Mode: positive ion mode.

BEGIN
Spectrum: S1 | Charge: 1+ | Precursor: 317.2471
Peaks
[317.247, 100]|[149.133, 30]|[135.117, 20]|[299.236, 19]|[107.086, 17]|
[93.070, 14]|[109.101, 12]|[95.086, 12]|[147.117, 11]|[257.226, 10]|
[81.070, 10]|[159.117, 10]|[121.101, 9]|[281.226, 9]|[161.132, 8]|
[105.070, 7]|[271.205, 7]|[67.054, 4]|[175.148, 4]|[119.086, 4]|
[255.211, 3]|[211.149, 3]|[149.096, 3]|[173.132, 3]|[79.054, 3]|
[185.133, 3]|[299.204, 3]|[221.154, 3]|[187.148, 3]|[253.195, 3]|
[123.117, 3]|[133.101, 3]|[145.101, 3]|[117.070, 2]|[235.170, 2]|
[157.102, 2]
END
The ion is C21H33O2+. RT = 4.9 min.
Peak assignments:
67.054 = C5H7+
79.054 = C6H7+
81.070 = C6H9+
93.070 = C7H9+
95.086 = C7H11+
105.070 = C8H9+
107.086 = C8H11+
109.101 = C8H13+
117.070 = C9H9+
119.086 = C9H11+ (loss of C12H22O2)
121.101 = C9H13+ (loss of C12H20O2)
123.117 = C9H15+ (loss of C12H18O2)
133.101 = C10H13+ (loss of C11H20O2)
135.117 = C10H15+ (loss of C11H18O2)
145.101 = C11H13+ (loss of C10H20O2)
147.117 = C11H15+ (loss of C10H18O2)
149.096 = C10H13O+ (loss of C11H20O)
149.133 = C11H17+ (loss of C10H16O2)
157.102 = C12H13+ (loss of C9H20O2)
159.117 = C12H15+ (loss of C9H18O2)
161.132 = C12H17+ (loss of C9H16O2)
173.132 = C13H17+ (loss of C8H16O2)
175.148 = C13H19+ (loss of C8H14O2)
185.133 = C14H17+ (loss of C7H16O2)
187.148 = C14H19+ (loss of C7H14O2)
221.154 = C14H21O2+ (loss of C7H12)
235.170 = C15H23O2+ (loss of C6H10)
253.195 = C19H25+ (loss of C2H8O2)
255.211 = C19H27+ (loss of C2H6O2)
257.226 = C19H29+ (loss of C2H4O2)
281.226 = C21H29+ (loss of 2 H2O)
299.236 = C21H31O+ (loss of H2O)
317.247 = C21H33O2+ precursor

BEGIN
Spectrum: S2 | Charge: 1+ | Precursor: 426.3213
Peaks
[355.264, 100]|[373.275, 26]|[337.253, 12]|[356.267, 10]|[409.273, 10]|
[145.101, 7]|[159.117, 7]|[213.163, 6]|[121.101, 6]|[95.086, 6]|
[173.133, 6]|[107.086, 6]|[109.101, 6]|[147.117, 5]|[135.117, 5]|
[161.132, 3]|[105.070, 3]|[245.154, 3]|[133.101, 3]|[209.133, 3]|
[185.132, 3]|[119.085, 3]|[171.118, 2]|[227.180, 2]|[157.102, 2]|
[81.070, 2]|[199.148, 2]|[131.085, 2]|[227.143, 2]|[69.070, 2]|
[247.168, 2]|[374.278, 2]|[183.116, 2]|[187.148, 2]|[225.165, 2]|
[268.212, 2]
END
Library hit: cholic acid; C24H40O5; [M+NH4]+; CC(CCC(=O)O)C1CCC2C3C(O)CC4CC(O)CCC4(C)C3CC(O)C12C. (Steroids and steroid derivatives). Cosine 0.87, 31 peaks. RT = 4.9 min.
Peak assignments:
81.070 = C6H9+
95.086 = C7H11+
105.070 = C8H9+
107.086 = C8H11+
109.101 = C8H13+
119.085 = C9H11+
121.101 = C9H13+
131.085 = C10H11+
133.101 = C10H13+
145.101 = C11H13+
147.117 = C11H15+
157.102 = C12H13+
159.117 = C12H15+
161.132 = C12H17+
171.118 = C13H15+
173.133 = C13H17+
185.132 = C14H17+
187.148 = C14H19+
199.148 = C15H19+
209.133 = C16H17+
213.163 = C16H21+
227.143 = C16H19O+ (loss of C8H25NO4)
227.180 = C17H23+ (loss of C7H21NO5)
337.253 = C24H33O+ (loss of H11NO4)
355.264 = C24H35O2+ (loss of H9NO3)
373.275 = C24H37O3+ (loss of 2 H2O + NH3)

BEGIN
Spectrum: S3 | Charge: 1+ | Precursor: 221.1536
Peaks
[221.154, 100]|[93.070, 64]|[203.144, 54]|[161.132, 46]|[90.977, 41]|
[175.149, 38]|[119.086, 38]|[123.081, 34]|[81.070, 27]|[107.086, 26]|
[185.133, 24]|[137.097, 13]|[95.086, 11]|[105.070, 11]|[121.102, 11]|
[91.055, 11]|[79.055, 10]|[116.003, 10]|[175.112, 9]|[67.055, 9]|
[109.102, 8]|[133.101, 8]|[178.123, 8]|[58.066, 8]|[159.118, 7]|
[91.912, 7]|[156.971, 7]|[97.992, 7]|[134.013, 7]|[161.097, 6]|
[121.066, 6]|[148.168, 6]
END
The ion is C14H21O2+. RT = 5.0 min.
Peak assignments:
67.055 = C5H7+ (loss of C9H14O2)
79.055 = C6H7+ (loss of C8H14O2)
81.070 = C6H9+ (loss of C8H12O2)
91.055 = C7H7+ (loss of C7H14O2)
93.070 = C7H9+ (loss of C7H12O2)
95.086 = C7H11+ (loss of C7H10O2)
105.070 = C8H9+ (loss of C6H12O2)
107.086 = C8H11+ (loss of C6H10O2)
109.102 = C8H13+ (loss of C6H8O2)
119.086 = C9H11+ (loss of C5H10O2)
121.066 = C8H9O+ (loss of C6H12O)
121.102 = C9H13+ (loss of C5H8O2)
123.081 = C8H11O+ (loss of C6H10O)
133.101 = C10H13+ (loss of C4H8O2)
137.097 = C9H13O+ (loss of C5H8O)
159.118 = C12H15+ (loss of C2H6O2)
161.097 = C11H13O+ (loss of C3H8O)
161.132 = C12H17+ (loss of C2H4O2)
175.112 = C12H15O+ (loss of C2H6O)
175.149 = C13H19+ (loss of CH2O2)
185.133 = C14H17+ (loss of 2 H2O)
203.144 = C14H19O+ (loss of H2O)
221.154 = C14H21O2+ precursor

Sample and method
Source: Rattus norvegicus
Mass spectrometer: Q Exactive
Preparation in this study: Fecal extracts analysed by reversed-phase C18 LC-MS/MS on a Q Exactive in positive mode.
Material: feces
Treatment: control diet
Setting: normal light-dark cycle
Data set: ONR Primary - Rat - fecal
Accession: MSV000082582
